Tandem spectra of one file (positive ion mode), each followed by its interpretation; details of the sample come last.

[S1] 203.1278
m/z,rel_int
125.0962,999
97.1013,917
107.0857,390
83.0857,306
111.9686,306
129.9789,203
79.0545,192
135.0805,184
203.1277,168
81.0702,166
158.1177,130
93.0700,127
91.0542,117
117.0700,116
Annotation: The ion is C10H19O4+. Eluted at 785 s.
Peaks: 79.0545: C6H7+ (C4H12O4 lost) | 81.0702: C6H9+ (C4H10O4 lost) | 83.0857: C6H11+ (C4H8O4 lost) | 91.0542: C7H7+ (C3H12O4 lost) | 93.0700: C7H9+ (C3H10O4 lost) | 97.1013: C7H13+ (C3H6O4 lost) | 107.0857: C8H11+ (C2H8O4 lost) | 117.0700: C9H9+ (CH10O4 lost) | 125.0962: C8H13O+ (C2H6O3 lost) | 135.0805: C9H11O+ (CH8O3 lost) | 203.1277: precursor

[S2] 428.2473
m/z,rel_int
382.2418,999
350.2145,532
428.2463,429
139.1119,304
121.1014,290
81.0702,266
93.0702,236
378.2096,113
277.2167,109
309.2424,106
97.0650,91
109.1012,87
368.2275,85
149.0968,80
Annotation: Ion formula probably C22H38NO5S+. Eluted at 855 s.
Peaks: 81.0702: C6H9+ | 93.0702: C7H9+ | 97.0650: C6H9O+ | 109.1012: C8H13+ | 121.1014: C9H13+ | 139.1119: C9H15O+ | 149.0968: C10H13O+ | 277.2167: C18H29O2+ (C4H9NO3S lost) | 309.2424: C19H33O3+ (C3H5NO2S lost) | 350.2145: C20H32NO2S+ (C2H6O3 lost) | 368.2275: C20H34NO3S+ (C2H4O2 lost) | 378.2096: C21H32NO3S+ (CH6O2 lost) | 382.2418: C21H36NO3S+ (CH2O2 lost) | 428.2463: precursor

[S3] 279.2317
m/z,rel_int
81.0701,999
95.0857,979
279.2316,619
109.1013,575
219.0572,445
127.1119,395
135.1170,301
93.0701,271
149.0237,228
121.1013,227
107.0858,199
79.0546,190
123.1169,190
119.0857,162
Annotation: [M+H]+ of C18H30O2. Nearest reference: FA 18:3; the fit is partial. Belongs to fatty acid. Eluted at 768 s.
Peaks: 79.0546: C6H7+ | 81.0701: C6H9+ (C12H22O2 lost) | 93.0701: C7H9+ (C11H22O2 lost) | 95.0857: C7H11+ (C11H20O2 lost) | 107.0858: C8H11+ (C10H20O2 lost) | 109.1013: C8H13+ (C10H18O2 lost) | 119.0857: C9H11+ (C9H20O2 lost) | 121.1013: C9H13+ (C9H18O2 lost) | 123.1169: C9H15+ (C9H16O2 lost) | 135.1170: C10H15+ (C8H16O2 lost) | 279.2316: precursor

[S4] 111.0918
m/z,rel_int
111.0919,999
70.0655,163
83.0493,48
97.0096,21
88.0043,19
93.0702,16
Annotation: The ion is C6H11N2+. Eluted at 922 s.
Peaks: 70.0655: C4H8N+ (C2H3N lost) | 111.0919: precursor

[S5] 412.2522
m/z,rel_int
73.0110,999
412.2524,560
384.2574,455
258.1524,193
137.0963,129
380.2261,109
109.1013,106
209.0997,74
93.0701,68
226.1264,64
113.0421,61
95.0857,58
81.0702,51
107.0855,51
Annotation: Ion formula probably C22H38NO4S+. Eluted at 805 s.
Peaks: 73.0110: C3H5S+ | 81.0702: C6H9+ | 93.0701: C7H9+ | 95.0857: C7H11+ | 107.0855: C8H11+ | 109.1013: C8H13+ | 113.0421: C6H9S+ | 137.0963: C9H13O+ | 209.0997: C12H17OS+ | 226.1264: C12H20NOS+ (C10H18O3 lost) | 258.1524: C13H24NO2S+ (C9H14O2 lost) | 380.2261: C21H34NO3S+ (CH4O lost) | 384.2574: C21H38NO3S+ (CO lost) | 412.2524: precursor

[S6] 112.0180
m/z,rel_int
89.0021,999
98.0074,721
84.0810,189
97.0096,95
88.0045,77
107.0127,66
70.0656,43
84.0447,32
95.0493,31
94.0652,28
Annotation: No confident match or formula. Eluted at 845 s.

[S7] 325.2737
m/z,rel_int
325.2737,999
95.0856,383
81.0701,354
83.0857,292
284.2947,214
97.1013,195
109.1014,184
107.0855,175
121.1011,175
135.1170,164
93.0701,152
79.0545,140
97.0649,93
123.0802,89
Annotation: The ion is C20H37O3+. Class: Glycerolipids. Eluted at 734 s.
Peaks: 79.0545: C6H7+ | 81.0701: C6H9+ | 83.0857: C6H11+ | 93.0701: C7H9+ | 95.0856: C7H11+ | 97.0649: C6H9O+ | 97.1013: C7H13+ | 107.0855: C8H11+ | 109.1014: C8H13+ | 121.1011: C9H13+ | 123.0802: C8H11O+ | 135.1170: C10H15+ (C10H22O3 lost) | 325.2737: precursor

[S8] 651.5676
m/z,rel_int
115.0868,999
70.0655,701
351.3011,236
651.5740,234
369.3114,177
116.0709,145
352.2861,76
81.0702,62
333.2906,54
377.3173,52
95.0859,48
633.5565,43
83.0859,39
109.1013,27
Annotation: Likely formula C39H74N2O5 ([M+H]+, ion C39H75N2O5+). Class: Carboxylic acids and derivatives. Eluted at 836 s.
Peaks: 70.0655: C4H8N+ | 81.0702: C6H9+ | 95.0859: C7H11+ | 115.0868: C5H11N2O+ | 116.0709: C5H10NO2+ | 333.2906: C21H37N2O+ | 351.3011: C21H39N2O2+ | 352.2861: C21H38NO3+ | 369.3114: C21H41N2O3+ | 377.3173: C23H41N2O2+ | 633.5565: C39H73N2O4+ (H2O lost) | 651.5740: precursor
Candidates for C39H74N2O5 [M+H]+, with the chance of each: CCCCCCCCC=CCCCCCCCC(=O)OC(CCCCCCCCCCCCC)CC(=O)NC(CCCN)C(=O)O (in silico) 12% | CCCCCCCCC=CCCCCCCCC(=O)OC(CCCCCCCC)CCCCCCC(=O)NC(CCCN)C(=O)O 8% | CCCCCCC=CCCCCCCCC(=O)OC(CCCCCCCCC)CCCCCCCC(=O)NC(CCCN)C(=O)O 5% | none of these 75%

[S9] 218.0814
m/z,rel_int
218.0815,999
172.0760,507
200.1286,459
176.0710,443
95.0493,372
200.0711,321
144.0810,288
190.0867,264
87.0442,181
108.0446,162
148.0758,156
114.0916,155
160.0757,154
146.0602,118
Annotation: The ion is C12H12NO3+. Eluted at 949 s.
Peaks: 87.0442: C4H7O2+ (C8H5NO lost) | 95.0493: C6H7O+ (C6H5NO2 lost) | 108.0446: C6H6NO+ (C6H6O2 lost) | 144.0810: C10H10N+ (C2H2O3 lost) | 146.0602: C9H8NO+ (C3H4O2 lost) | 148.0758: C9H10NO+ (C3H2O2 lost) | 160.0757: C10H10NO+ (C2H2O2 lost) | 172.0760: C11H10NO+ (CH2O2 lost) | 176.0710: C10H10NO2+ (C2H2O lost) | 190.0867: C11H12NO2+ (CO lost) | 200.0711: C12H10NO2+ (H2O lost) | 218.0815: precursor
Candidates, with the chance of each: O=Cc1ccc(CO)n1Cc1ccc(CO)o1 as [M+H-H2O]+ 19% | 7-hydroxy-4,4a,6,7-tetrahydrophenoxazin-3-one, O=C1C=CC2=NC3=C(CC(O)C=C3)OC2C1 as [M+H]+ 3% | none of these 78%

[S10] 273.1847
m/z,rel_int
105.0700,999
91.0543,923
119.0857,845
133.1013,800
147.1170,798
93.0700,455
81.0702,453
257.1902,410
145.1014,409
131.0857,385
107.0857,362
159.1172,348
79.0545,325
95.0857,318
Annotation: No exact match. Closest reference: FA 18:4;O ([M+H-H2O]+ 275.2006), shifted by -2.0157 (-H2). Ion formula C18H25O2+. The scaffold is a hypothesis. Eluted at 717 s.
Peaks: 79.0545: C6H7+ (C12H18O2 lost) | 81.0702: C6H9+ (C12H16O2 lost) | 91.0543: C7H7+ (C11H18O2 lost) | 93.0700: C7H9+ (C11H16O2 lost) | 95.0857: C7H11+ (C11H14O2 lost) | 105.0700: C8H9+ (C10H16O2 lost) | 107.0857: C8H11+ (C10H14O2 lost) | 119.0857: C9H11+ (C9H14O2 lost) | 131.0857: C10H11+ (C8H14O2 lost) | 133.1013: C10H13+ (C8H12O2 lost) | 145.1014: C11H13+ (C7H12O2 lost) | 147.1170: C11H15+ (C7H10O2 lost) | 159.1172: C12H15+ (C6H10O2 lost)

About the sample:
Organism or sample type: Solanum lycopersicum
Acquired on: Q Exactive
Material: Placenta
Extract: methanol-water (1:1)
Method: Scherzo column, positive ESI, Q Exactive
Dataset: Tomato Endophyte Positive Mode
